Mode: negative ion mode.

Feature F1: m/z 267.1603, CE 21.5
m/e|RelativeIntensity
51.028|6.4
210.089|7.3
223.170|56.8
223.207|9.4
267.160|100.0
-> The ion is C15H23O4-. Elutes at 3.4 min.
Assigned peaks: 210.089 = C11H14O4-•; 223.170 = C14H23O2- loss of CO2; 267.160 = precursor

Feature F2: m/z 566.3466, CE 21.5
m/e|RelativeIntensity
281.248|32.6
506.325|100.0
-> Level 3: LPC 18:1 | C26H52NO7P | [M+HCOO]-. Elutes at 3.4 min.
Assigned peaks: 281.248 = C18H33O2-; 506.325 = C25H49NO7P- loss of C2H4O2

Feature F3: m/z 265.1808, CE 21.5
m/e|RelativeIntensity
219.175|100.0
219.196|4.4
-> The ion is C16H25O3-. Elutes at 3.4 min.
Assigned peaks: 219.175 = C15H23O- loss of CH2O2

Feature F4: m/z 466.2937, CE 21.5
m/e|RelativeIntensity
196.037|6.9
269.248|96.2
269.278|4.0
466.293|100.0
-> LPE 17:0, C22H46NO7P, [M-H]-; lysophosphatidylethanolamine by its class-specific fragments. Elutes at 3.5 min.
Assigned peaks: 269.248 = C17H33O2- loss of C5H12NO5P; 466.293 = precursor

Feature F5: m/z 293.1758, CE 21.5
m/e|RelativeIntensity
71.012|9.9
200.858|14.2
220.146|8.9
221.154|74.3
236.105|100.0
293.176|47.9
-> C17H25O4-; most likely C17H26O4 as [M-H]-. No structure assigned. Elutes at 3.5 min.
Chance of each structure for C17H26O4 [M-H]-: CC(C)(C)C1=CC(O)(CCC(=O)O)C=C(C(C)(C)C)C1=O, p=37%; CCOC(=O)C1=CC(O)(C(C)(C)C)C(=O)C(C(C)(C)C)=C1, p=4%; (3,5-ditert-butyl-4-hydroxyphenyl) 3-hydroxypropanoate, CC(C)(C)c1cc(OC(=O)CCO)cc(C(C)(C)C)c1O, p=4%; not listed, p=55%
Assigned peaks: 221.154 = C14H21O2- loss of C3H4O2; 236.105 = C13H16O4-•; 293.176 = precursor

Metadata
Species: Solanum lycopersicum
Mass spectrometer: Thermo Q Exactive Plus Orbitrap
Study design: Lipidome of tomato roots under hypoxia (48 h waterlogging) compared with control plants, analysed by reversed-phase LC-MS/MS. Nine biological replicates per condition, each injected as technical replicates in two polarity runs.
Sample: material: roots; extract: isopropanol/chloroform/methanol lipid extraction; treatment: hypoxia (48 h waterlogging); strain: Moneymaker; method: C30 reversed phase, negative mode
Dataset: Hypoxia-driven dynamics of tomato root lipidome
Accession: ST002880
